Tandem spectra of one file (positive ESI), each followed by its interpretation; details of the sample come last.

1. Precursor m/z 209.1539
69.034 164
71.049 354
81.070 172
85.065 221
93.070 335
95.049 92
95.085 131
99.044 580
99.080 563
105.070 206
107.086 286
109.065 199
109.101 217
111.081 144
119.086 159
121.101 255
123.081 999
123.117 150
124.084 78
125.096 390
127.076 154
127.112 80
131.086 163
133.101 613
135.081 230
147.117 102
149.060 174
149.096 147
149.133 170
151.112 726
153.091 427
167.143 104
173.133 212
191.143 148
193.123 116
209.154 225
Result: The ion is C13H21O2+. (p = 1.00). Retention 2.7 min.
Assigned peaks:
  69.034 C4H5O+
  71.049 C4H7O+
  81.070 C6H9+
  85.065 C5H9O+
  93.070 C7H9+
  95.049 C6H7O+
  95.085 C7H11+
  99.044 C5H7O2+
  99.080 C6H11O+
  105.070 C8H9+
  107.086 C8H11+
  109.065 C7H9O+
  109.101 C8H13+
  111.081 C7H11O+ (loss of C6H10O)
  119.086 C9H11+ (loss of C4H10O2)
  121.101 C9H13+ (loss of C4H8O2)
  123.081 C8H11O+ (loss of C5H10O)
  123.117 C9H15+ (loss of C4H6O2)
  125.096 C8H13O+ (loss of C5H8O)
  127.076 C7H11O2+ (loss of C6H10)
  127.112 C8H15O+ (loss of C5H6O)
  131.086 C10H11+ (loss of C3H10O2)
  133.101 C10H13+ (loss of C3H8O2)
  135.081 C9H11O+ (loss of C4H10O)
  147.117 C11H15+ (loss of C2H6O2)
  149.096 C10H13O+ (loss of C3H8O)
  149.133 C11H17+ (loss of C2H4O2)
  151.112 C10H15O+ (loss of C3H6O)
  153.091 C9H13O2+ (loss of C4H8)
  167.143 C11H19O+ (loss of C2H2O)
  173.133 C13H17+ (loss of 2 H2O)
  191.143 C13H19O+ (loss of H2O)
  193.123 C12H17O2+ (loss of CH4)
  209.154 C13H21O2+ (precursor)

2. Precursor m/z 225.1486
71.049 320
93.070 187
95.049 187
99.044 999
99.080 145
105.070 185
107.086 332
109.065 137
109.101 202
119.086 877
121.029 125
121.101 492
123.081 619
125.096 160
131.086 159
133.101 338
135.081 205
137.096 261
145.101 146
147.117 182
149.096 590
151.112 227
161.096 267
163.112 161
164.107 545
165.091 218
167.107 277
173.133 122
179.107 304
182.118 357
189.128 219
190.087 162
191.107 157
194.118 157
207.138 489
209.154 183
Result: The ion is C13H21O3+. (p = 1.00). Retention 2.7 min.
Assigned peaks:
  71.049 C4H7O+
  93.070 C7H9+
  95.049 C6H7O+
  99.044 C5H7O2+
  99.080 C6H11O+
  105.070 C8H9+
  107.086 C8H11+
  109.065 C7H9O+
  109.101 C8H13+
  119.086 C9H11+
  121.029 C7H5O2+
  121.101 C9H13+
  123.081 C8H11O+
  125.096 C8H13O+
  131.086 C10H11+ (loss of C3H10O3)
  133.101 C10H13+ (loss of C3H8O3)
  135.081 C9H11O+ (loss of C4H10O2)
  137.096 C9H13O+ (loss of C4H8O2)
  145.101 C11H13+ (loss of C2H8O3)
  147.117 C11H15+ (loss of C2H6O3)
  149.096 C10H13O+ (loss of C3H8O2)
  151.112 C10H15O+ (loss of C3H6O2)
  161.096 C11H13O+ (loss of C2H8O2)
  163.112 C11H15O+ (loss of C2H6O2)
  165.091 C10H13O2+ (loss of C3H8O)
  167.107 C10H15O2+ (loss of C3H6O)
  179.107 C11H15O2+ (loss of C2H6O)
  189.128 C13H17O+ (loss of 2 H2O)
  191.107 C12H15O2+ (loss of CH6O)
  207.138 C13H19O2+ (loss of H2O)

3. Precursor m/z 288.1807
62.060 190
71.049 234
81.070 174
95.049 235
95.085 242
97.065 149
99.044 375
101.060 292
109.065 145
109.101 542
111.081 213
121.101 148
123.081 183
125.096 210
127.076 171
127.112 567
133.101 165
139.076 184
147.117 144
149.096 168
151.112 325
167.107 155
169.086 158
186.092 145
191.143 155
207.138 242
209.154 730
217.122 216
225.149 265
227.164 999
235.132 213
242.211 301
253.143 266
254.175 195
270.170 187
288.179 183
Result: The ion is C14H26NO5+. (p = 0.99). Retention 2.8 min.
Assigned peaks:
  62.060 C2H8NO+
  71.049 C4H7O+
  81.070 C6H9+
  95.049 C6H7O+
  95.085 C7H11+
  97.065 C6H9O+
  99.044 C5H7O2+
  101.060 C5H9O2+
  109.065 C7H9O+
  109.101 C8H13+
  111.081 C7H11O+
  121.101 C9H13+
  123.081 C8H11O+
  125.096 C8H13O+
  127.076 C7H11O2+
  127.112 C8H15O+
  133.101 C10H13+
  139.076 C8H11O2+
  147.117 C11H15+
  149.096 C10H13O+
  151.112 C10H15O+
  167.107 C10H15O2+
  169.086 C9H13O3+
  186.092 C12H12NO+
  191.143 C13H19O+ (loss of CH7NO4)
  207.138 C13H19O2+ (loss of CH7NO3)
  209.154 C13H21O2+ (loss of CH5NO3)
  217.122 C14H17O2+ (loss of H9NO3)
  225.149 C13H21O3+ (loss of CH5NO2)
  227.164 C13H23O3+ (loss of CH3NO2)
  235.132 C14H19O3+ (loss of 2 H2O + NH3)
  253.143 C14H21O4+ (loss of H2O + NH3)
  270.170 C14H24NO4+ (loss of H2O)
  288.179 C14H26NO5+ (precursor)

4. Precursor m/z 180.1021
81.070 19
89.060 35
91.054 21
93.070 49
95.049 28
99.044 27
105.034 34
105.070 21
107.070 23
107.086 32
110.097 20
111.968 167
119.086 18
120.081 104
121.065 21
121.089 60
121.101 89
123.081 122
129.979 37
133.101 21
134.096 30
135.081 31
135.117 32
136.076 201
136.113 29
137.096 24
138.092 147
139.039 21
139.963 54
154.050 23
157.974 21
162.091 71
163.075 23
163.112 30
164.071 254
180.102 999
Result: The ion is C10H14NO2+. (p = 1.00). Retention 3.0 min.
Assigned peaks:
  81.070 C6H9+ (loss of C4H5NO2)
  91.054 C7H7+ (loss of C3H7NO2)
  93.070 C7H9+ (loss of C3H5NO2)
  95.049 C6H7O+ (loss of C4H7NO)
  99.044 C5H7O2+ (loss of C5H7N)
  105.034 C7H5O+ (loss of C3H9NO)
  105.070 C8H9+ (loss of C2H5NO2)
  107.086 C8H11+ (loss of C2H3NO2)
  110.097 C7H12N+ (loss of C3H2O2)
  119.086 C9H11+ (loss of CH3NO2)
  120.081 C8H10N+ (loss of C2H4O2)
  121.065 C8H9O+ (loss of C2H5NO)
  121.089 C8H11N+•
  121.101 C9H13+ (loss of CHNO2)
  123.081 C8H11O+ (loss of C2H3NO)
  134.096 C9H12N+ (loss of CH2O2)
  135.081 C9H11O+ (loss of CH3NO)
  136.076 C8H10NO+ (loss of C2H4O)
  136.113 C9H14N+ (loss of CO2)
  137.096 C9H13O+ (loss of HNCO)
  138.092 C8H12NO+ (loss of C2H2O)
  162.091 C10H12NO+ (loss of H2O)
  163.075 C10H11O2+ (loss of NH3)
  164.071 C9H10NO2+ (loss of CH4)
  180.102 C10H14NO2+ (precursor)

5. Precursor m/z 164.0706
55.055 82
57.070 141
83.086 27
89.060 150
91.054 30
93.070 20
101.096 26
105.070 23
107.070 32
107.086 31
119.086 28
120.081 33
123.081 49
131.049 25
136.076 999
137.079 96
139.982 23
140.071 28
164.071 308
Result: The ion is C9H10NO2+. (p = 1.00). Retention 2.9 min.
Ranked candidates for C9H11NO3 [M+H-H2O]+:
  Tyrosine, NC(Cc1ccc(O)cc1)C(=O)O 15%
  none of these 85%
Assigned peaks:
  55.055 C4H7+
  136.076 C8H10NO+ (loss of CO)
  164.071 C9H10NO2+ (precursor)

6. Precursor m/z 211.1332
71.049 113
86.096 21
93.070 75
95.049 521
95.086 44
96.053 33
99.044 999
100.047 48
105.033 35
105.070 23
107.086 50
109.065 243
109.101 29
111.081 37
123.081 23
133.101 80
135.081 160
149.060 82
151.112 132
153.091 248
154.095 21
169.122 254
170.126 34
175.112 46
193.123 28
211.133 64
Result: The ion is C12H19O3+. (p = 1.00). Retention 2.3 min.
Assigned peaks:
  71.049 C4H7O+
  93.070 C7H9+
  95.049 C6H7O+
  95.086 C7H11+
  99.044 C5H7O2+
  107.086 C8H11+
  109.065 C7H9O+
  133.101 C10H13+ (loss of C2H6O3)
  135.081 C9H11O+ (loss of C3H8O2)
  149.060 C9H9O2+ (loss of C3H10O)
  151.112 C10H15O+ (loss of C2H4O2)
  153.091 C9H13O2+ (loss of C3H6O)
  169.122 C10H17O2+ (loss of C2H2O)
  175.112 C12H15O+ (loss of 2 H2O)
  211.133 C12H19O3+ (precursor)

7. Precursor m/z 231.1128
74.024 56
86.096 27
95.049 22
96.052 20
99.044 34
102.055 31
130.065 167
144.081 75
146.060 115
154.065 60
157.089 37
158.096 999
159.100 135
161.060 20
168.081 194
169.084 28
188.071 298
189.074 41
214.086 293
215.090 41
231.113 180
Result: C13H14N2O2, seen as [M+H]+. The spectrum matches Tetrahydroharman-3-carboxylic acid, CC1NC(C(=O)O)Cc2c1[nH]c1ccccc21 (MSI level 2). Belongs to Alkaloids and derivatives / Harmala alkaloids. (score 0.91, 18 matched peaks). Retention 2.3 min.
Assigned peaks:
  74.024 C2H4NO2+
  102.055 C4H8NO2+
  130.065 C9H8N+ indolylmethyl (quinolinium)
  144.081 C10H10N+ (loss of C3H5NO2)
  146.060 C9H8NO+ (loss of C4H7NO)
  154.065 C11H8N+ (loss of C2H7NO2)
  158.096 C11H12N+ (loss of C2H3NO2)
  168.081 C12H10N+ (loss of CH5NO2)
  188.071 C11H10NO2+ (loss of C2H5N)
  214.086 C13H12NO2+ (loss of NH3)
  231.113 C13H15N2O2+ (precursor)

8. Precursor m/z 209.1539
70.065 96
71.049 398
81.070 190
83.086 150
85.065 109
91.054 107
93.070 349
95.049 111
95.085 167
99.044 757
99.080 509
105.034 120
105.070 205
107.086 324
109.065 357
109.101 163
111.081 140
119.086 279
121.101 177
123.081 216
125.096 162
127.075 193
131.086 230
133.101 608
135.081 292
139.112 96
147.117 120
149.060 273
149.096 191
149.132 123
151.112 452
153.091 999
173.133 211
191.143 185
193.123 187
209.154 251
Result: The ion is C13H21O2+. (p = 1.00). Retention 2.5 min.
Assigned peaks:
  71.049 C4H7O+
  81.070 C6H9+
  83.086 C6H11+
  85.065 C5H9O+
  91.054 C7H7+
  93.070 C7H9+
  95.049 C6H7O+
  95.085 C7H11+
  99.044 C5H7O2+
  99.080 C6H11O+
  105.034 C7H5O+
  105.070 C8H9+
  107.086 C8H11+
  109.065 C7H9O+
  109.101 C8H13+
  111.081 C7H11O+ (loss of C6H10O)
  119.086 C9H11+ (loss of C4H10O2)
  121.101 C9H13+ (loss of C4H8O2)
  123.081 C8H11O+ (loss of C5H10O)
  125.096 C8H13O+ (loss of C5H8O)
  127.075 C7H11O2+ (loss of C6H10)
  131.086 C10H11+ (loss of C3H10O2)
  133.101 C10H13+ (loss of C3H8O2)
  135.081 C9H11O+ (loss of C4H10O)
  139.112 C9H15O+ (loss of C4H6O)
  147.117 C11H15+ (loss of C2H6O2)
  149.096 C10H13O+ (loss of C3H8O)
  149.132 C11H17+ (loss of C2H4O2)
  151.112 C10H15O+ (loss of C3H6O)
  153.091 C9H13O2+ (loss of C4H8)
  173.133 C13H17+ (loss of 2 H2O)
  191.143 C13H19O+ (loss of H2O)
  193.123 C12H17O2+ (loss of CH4)
  209.154 C13H21O2+ (precursor)

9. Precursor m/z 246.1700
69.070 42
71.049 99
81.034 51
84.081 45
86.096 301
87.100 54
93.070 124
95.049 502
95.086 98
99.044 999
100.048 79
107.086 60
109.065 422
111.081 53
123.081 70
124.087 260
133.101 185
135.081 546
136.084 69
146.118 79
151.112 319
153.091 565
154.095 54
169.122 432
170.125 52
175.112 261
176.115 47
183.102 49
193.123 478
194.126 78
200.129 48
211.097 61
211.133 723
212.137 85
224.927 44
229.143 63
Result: The ion is C12H24NO4+. (p = 1.00). Retention 2.2 min.
Assigned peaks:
  69.070 C5H9+
  71.049 C4H7O+
  81.034 C5H5O+
  93.070 C7H9+
  95.049 C6H7O+
  95.086 C7H11+
  99.044 C5H7O2+
  107.086 C8H11+
  109.065 C7H9O+
  111.081 C7H11O+
  123.081 C8H11O+
  133.101 C10H13+
  135.081 C9H11O+
  151.112 C10H15O+ (loss of C2H9NO3)
  153.091 C9H13O2+ (loss of C3H11NO2)
  169.122 C10H17O2+ (loss of C2H7NO2)
  175.112 C12H15O+ (loss of H9NO3)
  183.102 C10H15O3+ (loss of C2H9NO)
  193.123 C12H17O2+ (loss of 2 H2O + NH3)
  200.129 C10H18NO3+ (loss of C2H6O)
  211.133 C12H19O3+ (loss of H2O + NH3)
  229.143 C12H21O4+ (loss of NH3)

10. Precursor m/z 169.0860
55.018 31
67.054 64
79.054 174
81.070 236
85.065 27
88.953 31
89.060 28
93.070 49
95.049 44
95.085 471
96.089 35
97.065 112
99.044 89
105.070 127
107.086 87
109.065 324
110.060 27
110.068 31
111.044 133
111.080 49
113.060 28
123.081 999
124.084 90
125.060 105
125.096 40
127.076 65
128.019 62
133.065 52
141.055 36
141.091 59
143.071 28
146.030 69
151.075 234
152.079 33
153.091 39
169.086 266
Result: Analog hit: Terrein | CCCC1CC(=O)C(=O)C1=O | [M+H]+ | delta +14.0157 | +CH2. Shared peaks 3, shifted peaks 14. Ion C9H13O3+, neutral C9H12O3. The link is tentative. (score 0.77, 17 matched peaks). Retention 2.2 min.
Assigned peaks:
  55.018 C3H3O+
  67.054 C5H7+
  79.054 C6H7+ (loss of C3H6O3)
  81.070 C6H9+ (loss of C3H4O3)
  85.065 C5H9O+ (loss of C4H4O2)
  93.070 C7H9+ (loss of C2H4O3)
  95.049 C6H7O+ (loss of C3H6O2)
  95.085 C7H11+ (loss of C2H2O3)
  97.065 C6H9O+ (loss of C3H4O2)
  99.044 C5H7O2+ (loss of C4H6O)
  105.070 C8H9+ (loss of CH2O2 + H2O)
  107.086 C8H11+ (loss of CH2O3)
  109.065 C7H9O+ (loss of C2H4O2)
  111.044 C6H7O2+ (loss of C3H6O)
  111.080 C7H11O+ (loss of C2H2O2)
  123.081 C8H11O+ (loss of CH2O2)
  125.060 C7H9O2+ (loss of C2H4O)
  127.076 C7H11O2+ (loss of C2H2O)
  133.065 C9H9O+ (loss of 2 H2O)
  141.091 C8H13O2+ (loss of CO)
  151.075 C9H11O2+ (loss of H2O)
  169.086 C9H13O3+ (precursor)

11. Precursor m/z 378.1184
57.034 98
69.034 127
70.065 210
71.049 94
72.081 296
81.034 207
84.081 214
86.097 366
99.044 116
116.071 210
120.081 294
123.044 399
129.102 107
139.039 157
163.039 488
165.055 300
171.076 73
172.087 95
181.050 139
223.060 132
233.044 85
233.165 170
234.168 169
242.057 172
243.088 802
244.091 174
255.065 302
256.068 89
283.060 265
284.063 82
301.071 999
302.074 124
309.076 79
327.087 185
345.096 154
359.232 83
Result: The ion is C18H20NO8+. (p = 0.98). Retention 2.4 min.
Assigned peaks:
  57.034 C3H5O+
  69.034 C4H5O+
  71.049 C4H7O+
  81.034 C5H5O+
  99.044 C5H7O2+
  123.044 C7H7O2+
  139.039 C7H7O3+
  163.039 C9H7O3+
  165.055 C9H9O3+
  181.050 C9H9O4+
  223.060 C11H11O5+
  233.044 C12H9O5+
  242.057 C14H10O4+•
  243.088 C11H15O6+
  255.065 C15H11O4+
  283.060 C16H11O5+ (loss of C2H9NO3)
  301.071 C16H13O6+ (loss of C2H7NO2)

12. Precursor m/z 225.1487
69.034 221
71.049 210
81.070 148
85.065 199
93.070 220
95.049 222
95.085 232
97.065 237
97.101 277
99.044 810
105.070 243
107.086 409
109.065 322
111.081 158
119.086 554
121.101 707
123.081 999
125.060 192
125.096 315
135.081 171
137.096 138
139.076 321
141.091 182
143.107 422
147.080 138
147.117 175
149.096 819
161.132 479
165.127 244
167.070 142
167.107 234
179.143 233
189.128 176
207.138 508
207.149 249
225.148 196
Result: The ion is C13H21O3+. (p = 1.00). Retention 2.5 min.
Assigned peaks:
  69.034 C4H5O+
  71.049 C4H7O+
  81.070 C6H9+
  85.065 C5H9O+
  93.070 C7H9+
  95.049 C6H7O+
  95.085 C7H11+
  97.065 C6H9O+
  97.101 C7H13+
  99.044 C5H7O2+
  105.070 C8H9+
  107.086 C8H11+
  109.065 C7H9O+
  111.081 C7H11O+
  119.086 C9H11+
  121.101 C9H13+
  123.081 C8H11O+
  125.060 C7H9O2+
  125.096 C8H13O+
  135.081 C9H11O+ (loss of C4H10O2)
  137.096 C9H13O+ (loss of C4H8O2)
  139.076 C8H11O2+ (loss of C5H10O)
  141.091 C8H13O2+ (loss of C5H8O)
  143.107 C8H15O2+ (loss of C5H6O)
  147.080 C10H11O+ (loss of C3H10O2)
  147.117 C11H15+ (loss of C2H6O3)
  149.096 C10H13O+ (loss of C3H8O2)
  161.132 C12H17+ (loss of CH2O2 + H2O)
  165.127 C11H17O+ (loss of C2H4O2)
  167.070 C9H11O3+ (loss of C4H10)
  167.107 C10H15O2+ (loss of C3H6O)
  179.143 C12H19O+ (loss of CH2O2)
  189.128 C13H17O+ (loss of 2 H2O)
  207.138 C13H19O2+ (loss of H2O)
  225.148 C13H21O3+ (precursor)

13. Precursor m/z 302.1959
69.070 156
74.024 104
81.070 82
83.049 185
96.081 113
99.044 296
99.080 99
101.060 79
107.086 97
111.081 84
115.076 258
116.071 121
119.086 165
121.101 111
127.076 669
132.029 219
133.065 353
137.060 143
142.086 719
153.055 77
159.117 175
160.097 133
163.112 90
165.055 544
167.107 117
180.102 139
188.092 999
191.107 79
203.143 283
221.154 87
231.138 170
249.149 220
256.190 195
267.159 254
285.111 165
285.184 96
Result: Likely formula C15H27NO5 ([M+H]+, ion C15H28NO5+). (p = 0.75). Retention 2.8 min.
Assigned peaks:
  69.070 C5H9+
  74.024 C2H4NO2+
  81.070 C6H9+
  83.049 C5H7O+
  96.081 C6H10N+
  99.044 C5H7O2+
  99.080 C6H11O+
  101.060 C5H9O2+
  107.086 C8H11+
  111.081 C7H11O+
  115.076 C6H11O2+
  116.071 C5H10NO2+
  119.086 C9H11+
  121.101 C9H13+
  127.076 C7H11O2+
  132.029 C4H6NO4+
  133.065 C9H9O+
  137.060 C8H9O2+
  142.086 C7H12NO2+
  153.055 C8H9O3+
  159.117 C12H15+
  160.097 C7H14NO3+
  163.112 C11H15O+
  165.055 C9H9O3+
  167.107 C10H15O2+
  188.092 C8H14NO4+
  191.107 C12H15O2+
  203.143 C14H19O+ (loss of CH9NO4)
  221.154 C14H21O2+ (loss of CH7NO3)
  231.138 C15H19O2+ (loss of H9NO3)
  249.149 C15H21O3+ (loss of 2 H2O + NH3)
  256.190 C14H26NO3+ (loss of CH2O2)
  267.159 C15H23O4+ (loss of H2O + NH3)

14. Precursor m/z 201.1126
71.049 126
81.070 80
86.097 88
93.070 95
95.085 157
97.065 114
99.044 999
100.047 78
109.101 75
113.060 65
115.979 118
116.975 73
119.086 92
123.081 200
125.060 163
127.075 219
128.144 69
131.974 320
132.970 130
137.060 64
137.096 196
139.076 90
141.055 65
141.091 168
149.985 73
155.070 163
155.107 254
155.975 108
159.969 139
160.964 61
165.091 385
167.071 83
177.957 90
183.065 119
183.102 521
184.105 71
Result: The ion is C10H17O4+. (p = 1.00). Retention 1.9 min.
Assigned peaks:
  71.049 C4H7O+
  81.070 C6H9+
  93.070 C7H9+
  95.085 C7H11+
  97.065 C6H9O+
  99.044 C5H7O2+
  109.101 C8H13+ (loss of C2H4O4)
  113.060 C6H9O2+ (loss of C4H8O2)
  119.086 C9H11+ (loss of CH6O4)
  123.081 C8H11O+ (loss of C2H6O3)
  125.060 C7H9O2+ (loss of C3H8O2)
  127.075 C7H11O2+ (loss of C3H6O2)
  137.060 C8H9O2+ (loss of C2H8O2)
  137.096 C9H13O+ (loss of CH2O2 + H2O)
  139.076 C8H11O2+ (loss of C2H6O2)
  141.055 C7H9O3+ (loss of C3H8O)
  141.091 C8H13O2+ (loss of C2H4O2)
  155.070 C8H11O3+ (loss of C2H6O)
  155.107 C9H15O2+ (loss of CH2O2)
  165.091 C10H13O2+ (loss of 2 H2O)
  167.071 C9H11O3+ (loss of CH6O)
  183.102 C10H15O3+ (loss of H2O)

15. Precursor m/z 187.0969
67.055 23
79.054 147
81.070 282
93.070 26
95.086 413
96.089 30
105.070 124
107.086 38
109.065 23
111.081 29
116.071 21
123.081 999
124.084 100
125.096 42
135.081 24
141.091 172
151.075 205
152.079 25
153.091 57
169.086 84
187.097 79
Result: The ion is C9H15O4+. (p = 1.00). Retention 2.4 min.
Assigned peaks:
  79.054 C6H7+
  81.070 C6H9+
  95.086 C7H11+ (loss of C2H4O4)
  105.070 C8H9+ (loss of CH6O4)
  123.081 C8H11O+ (loss of CH2O2 + H2O)
  125.096 C8H13O+ (loss of CH2O3)
  141.091 C8H13O2+ (loss of CH2O2)
  151.075 C9H11O2+ (loss of 2 H2O)
  169.086 C9H13O3+ (loss of H2O)
  187.097 C9H15O4+ (precursor)

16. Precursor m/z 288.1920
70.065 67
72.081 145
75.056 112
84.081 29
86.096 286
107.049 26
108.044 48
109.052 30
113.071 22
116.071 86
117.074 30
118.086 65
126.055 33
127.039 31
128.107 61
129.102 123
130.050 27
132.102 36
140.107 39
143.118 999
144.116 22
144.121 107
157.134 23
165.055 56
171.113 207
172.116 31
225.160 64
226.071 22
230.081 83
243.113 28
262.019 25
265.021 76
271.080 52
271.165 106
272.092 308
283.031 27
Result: Likely formula C13H25N3O4 ([M+H]+, ion C13H26N3O4+). (p = 0.97). Retention 1.9 min.
Ranked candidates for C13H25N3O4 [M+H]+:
  Gly-Ile-Val, CCC(C)C(NC(=O)CN)C(=O)NC(C(=O)O)C(C)C 24%
  Gly-Leu-Val, CC(C)CC(NC(=O)CN)C(=O)NC(C(=O)O)C(C)C 4%
  none of these 72%
Assigned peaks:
  70.065 C4H8N+
  72.081 C4H10N+
  75.056 C2H7N2O+
  86.096 C5H12N+
  108.044 C6H6NO+
  116.071 C5H10NO2+
  118.086 C5H12NO2+
  128.107 C7H14NO+
  129.102 C6H13N2O+
  143.118 C7H15N2O+
  171.113 C8H15N2O2+
  225.160 C12H21N2O2+ (loss of CH5NO2)
  271.165 C13H23N2O4+ (loss of NH3)

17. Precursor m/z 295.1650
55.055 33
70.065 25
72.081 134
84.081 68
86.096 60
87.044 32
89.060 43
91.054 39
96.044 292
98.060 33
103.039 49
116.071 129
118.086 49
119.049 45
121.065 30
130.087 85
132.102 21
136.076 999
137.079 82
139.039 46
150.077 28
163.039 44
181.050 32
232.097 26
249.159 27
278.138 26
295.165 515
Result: [M+H]+ of C15H22N2O4. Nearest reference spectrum H-Tyr-Leu-OH, CC(C)CC(NC(=O)C(N)Cc1ccc(O)cc1)C(=O)O; the fit is partial, so an isomer is as likely. Could also be H-Tyr-Ile-OH (CCC(C)C(NC(=O)C(N)Cc1ccc(O)cc1)C(=O)O). Belongs to Organic acids and derivatives > Carboxylic acids and derivatives. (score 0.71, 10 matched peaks). Retention 2.0 min.
Assigned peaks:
  86.096 C5H12N+
  91.054 C7H7+
  119.049 C8H7O+
  121.065 C8H9O+
  130.087 C6H12NO2+
  132.102 C6H14NO2+
  136.076 C8H10NO+
  249.159 C14H21N2O2+ (loss of CH2O2)
  278.138 C15H20NO4+ (loss of NH3)
  295.165 C15H23N2O4+ (precursor)

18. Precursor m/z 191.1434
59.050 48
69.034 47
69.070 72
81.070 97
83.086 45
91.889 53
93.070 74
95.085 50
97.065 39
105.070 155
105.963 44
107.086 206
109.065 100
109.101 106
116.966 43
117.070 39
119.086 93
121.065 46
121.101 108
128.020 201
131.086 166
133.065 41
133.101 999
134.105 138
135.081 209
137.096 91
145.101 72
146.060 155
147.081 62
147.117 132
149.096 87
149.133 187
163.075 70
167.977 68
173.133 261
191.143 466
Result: The ion is C13H19O+. (p = 1.00). Retention 2.9 min.
Assigned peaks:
  59.050 C3H7O+
  69.034 C4H5O+
  69.070 C5H9+
  81.070 C6H9+
  83.086 C6H11+
  93.070 C7H9+ (loss of C6H10O)
  95.085 C7H11+ (loss of C6H8O)
  105.070 C8H9+ (loss of C5H10O)
  107.086 C8H11+ (loss of C5H8O)
  109.065 C7H9O+ (loss of C6H10)
  109.101 C8H13+ (loss of C5H6O)
  119.086 C9H11+ (loss of C4H8O)
  121.065 C8H9O+ (loss of C5H10)
  121.101 C9H13+ (loss of C4H6O)
  131.086 C10H11+ (loss of C3H8O)
  133.065 C9H9O+ (loss of C4H10)
  133.101 C10H13+ (loss of C3H6O)
  135.081 C9H11O+ (loss of C4H8)
  137.096 C9H13O+ (loss of C4H6)
  145.101 C11H13+ (loss of C2H6O)
  147.081 C10H11O+ (loss of C3H8)
  147.117 C11H15+ (loss of C2H4O)
  149.096 C10H13O+ (loss of C3H6)
  149.133 C11H17+ (loss of C2H2O)
  173.133 C13H17+ (loss of H2O)
  191.143 C13H19O+ (precursor)

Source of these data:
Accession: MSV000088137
